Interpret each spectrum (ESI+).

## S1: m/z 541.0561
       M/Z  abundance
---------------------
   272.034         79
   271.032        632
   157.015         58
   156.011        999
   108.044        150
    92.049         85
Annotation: Unknown. Retention time: 2.0 min.

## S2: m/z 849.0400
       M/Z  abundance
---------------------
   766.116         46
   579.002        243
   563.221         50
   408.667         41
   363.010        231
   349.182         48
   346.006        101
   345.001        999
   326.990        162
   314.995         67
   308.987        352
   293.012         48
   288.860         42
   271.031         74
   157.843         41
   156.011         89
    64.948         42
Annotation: No confident match or formula. Retention time: 2.0 min.

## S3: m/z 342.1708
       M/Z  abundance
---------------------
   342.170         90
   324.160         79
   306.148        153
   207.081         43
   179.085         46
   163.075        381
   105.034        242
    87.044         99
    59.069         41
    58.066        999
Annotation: The ion is C20H24NO4+. (p = 1.00). Retention time: 2.1 min.
Peak formulas, by exact mass: 58.066 C3H8N+; 87.044 C4H7O2+; 105.034 C7H5O+; 163.075 C10H11O2+; 179.085 C14H11+; 207.081 C15H11O+; 306.148 C20H20NO2+ loss of 2 H2O; 324.160 C20H22NO3+ loss of H2O; 342.170 C20H24NO4+ precursor

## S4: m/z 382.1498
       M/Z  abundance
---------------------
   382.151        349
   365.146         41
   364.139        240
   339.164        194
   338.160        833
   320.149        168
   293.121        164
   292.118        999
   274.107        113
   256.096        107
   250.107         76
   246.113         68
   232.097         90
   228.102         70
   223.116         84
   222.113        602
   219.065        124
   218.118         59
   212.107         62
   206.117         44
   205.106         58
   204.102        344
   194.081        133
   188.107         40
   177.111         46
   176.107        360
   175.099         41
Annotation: The ion is C18H24NO8+. (p = 0.92). Retention time: 2.2 min.
Peak formulas, by exact mass: 176.107 C11H14NO+; 188.107 C12H14NO+; 194.081 C10H12NO3+; 204.102 C12H14NO2+; 206.117 C12H16NO2+; 212.107 C14H14NO+; 218.118 C13H16NO2+; 219.065 C12H11O4+; 222.113 C12H16NO3+; 228.102 C14H14NO2+; 232.097 C13H14NO3+; 246.113 C14H16NO3+; 250.107 C13H16NO4+; 256.096 C15H14NO3+; 274.107 C15H16NO4+; 292.118 C15H18NO5+ loss of C3H6O3; 320.149 C17H22NO5+ loss of CH2O3; 338.160 C17H24NO6+ loss of CO2; 364.139 C18H22NO7+ loss of H2O; 382.151 C18H24NO8+ precursor

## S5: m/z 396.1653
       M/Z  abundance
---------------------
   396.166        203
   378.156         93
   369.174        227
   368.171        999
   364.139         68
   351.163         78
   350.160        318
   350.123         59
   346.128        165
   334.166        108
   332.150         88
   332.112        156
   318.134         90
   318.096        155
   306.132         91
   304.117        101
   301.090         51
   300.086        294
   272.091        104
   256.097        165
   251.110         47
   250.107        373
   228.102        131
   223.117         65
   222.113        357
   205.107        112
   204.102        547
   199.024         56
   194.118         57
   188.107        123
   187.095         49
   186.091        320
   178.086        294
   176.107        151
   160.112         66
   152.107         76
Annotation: Ion C19H26NO8+, likely [M+H]+ of C19H25NO8; structure open. (p = 0.89). Retention time: 2.4 min.
Peak formulas, by exact mass: 152.107 C9H14NO+; 160.112 C11H14N+; 176.107 C11H14NO+; 178.086 C10H12NO2+; 186.091 C12H12NO+; 188.107 C12H14NO+; 194.118 C11H16NO2+; 199.024 C8H7O6+; 204.102 C12H14NO2+; 222.113 C12H16NO3+; 228.102 C14H14NO2+; 250.107 C13H16NO4+; 300.086 C16H14NO5+ loss of C3H12O3; 304.117 C16H18NO5+ loss of C3H8O3; 318.096 C16H16NO6+ loss of C3H10O2; 318.134 C17H20NO5+ loss of C2H6O3; 332.112 C17H18NO6+ loss of C2H8O2; 332.150 C18H22NO5+ loss of CH2O2 + H2O; 334.166 C18H24NO5+ loss of CH2O3; 346.128 C18H20NO6+ loss of CH6O2; 350.123 C17H20NO7+ loss of C2H6O; 350.160 C18H24NO6+ loss of CH2O2; 364.139 C18H22NO7+ loss of CH4O; 368.171 C18H26NO7+ loss of CO; 378.156 C19H24NO7+ loss of H2O; 396.166 C19H26NO8+ precursor

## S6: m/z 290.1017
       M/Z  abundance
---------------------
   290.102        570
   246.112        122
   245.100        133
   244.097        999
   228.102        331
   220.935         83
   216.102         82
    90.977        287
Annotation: Precursor ion composition C15H16NO5+; no structure assigned. Retention time: 2.4 min.
Peak formulas, by exact mass: 216.102 C13H14NO2+ loss of C2H2O3; 228.102 C14H14NO2+ loss of CH2O3; 244.097 C14H14NO3+ loss of CH2O2; 246.112 C14H16NO3+ loss of CO2; 290.102 C15H16NO5+ precursor

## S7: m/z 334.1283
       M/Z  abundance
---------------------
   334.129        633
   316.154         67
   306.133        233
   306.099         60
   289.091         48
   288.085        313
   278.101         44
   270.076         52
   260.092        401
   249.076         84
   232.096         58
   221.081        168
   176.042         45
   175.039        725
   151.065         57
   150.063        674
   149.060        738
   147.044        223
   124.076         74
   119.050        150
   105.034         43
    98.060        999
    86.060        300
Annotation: Ion C17H20NO6+, likely [M+H]+ of C17H19NO6; structure open. (p = 0.91). Retention time: 2.4 min.
Peak formulas, by exact mass: 86.060 C4H8NO+; 98.060 C5H8NO+; 105.034 C7H5O+; 119.050 C8H7O+; 124.076 C7H10NO+; 147.044 C9H7O2+; 149.060 C9H9O2+; 175.039 C10H7O3+; 221.081 C12H13O4+; 232.096 C13H14NO3+; 249.076 C13H13O5+ loss of C4H7NO; 260.092 C14H14NO4+ loss of C3H6O2; 270.076 C15H12NO4+ loss of C2H8O2; 278.101 C14H16NO5+ loss of C3H4O; 288.085 C15H14NO5+ loss of C2H6O; 306.099 C15H16NO6+ loss of C2H4; 306.133 C16H20NO5+ loss of CO; 334.129 C17H20NO6+ precursor

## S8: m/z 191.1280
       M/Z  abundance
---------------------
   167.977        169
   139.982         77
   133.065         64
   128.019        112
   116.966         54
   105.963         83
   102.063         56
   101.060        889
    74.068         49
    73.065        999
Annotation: Ion C9H19O4+, likely [M+H]+ of C9H18O4; structure open. (p = 0.93). Retention time: 2.5 min.
Peak formulas, by exact mass: 73.065 C4H9O+; 101.060 C5H9O2+ loss of C4H10O2
Structure candidates for C9H18O4 [M+H]+, most likely first: 1-(1-methoxypropan-2-yloxy)propan-2-yl acetate, COCC(C)OCC(C)OC(C)=O: 0.35; something else: 0.65

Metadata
Sample origin: Homo sapiens
Acquired on: Q Exactive
Study design: Untargeted metabolomics of samples from infants, covering stool, oral, arm skin swabs and colostrum collected over the first days to two weeks of life. The design allows comparison of body sites and of collection days, with solvent blanks and standard mixes as controls.
Extract: ethanol-water (9:1)
Method: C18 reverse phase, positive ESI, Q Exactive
Run type: standard
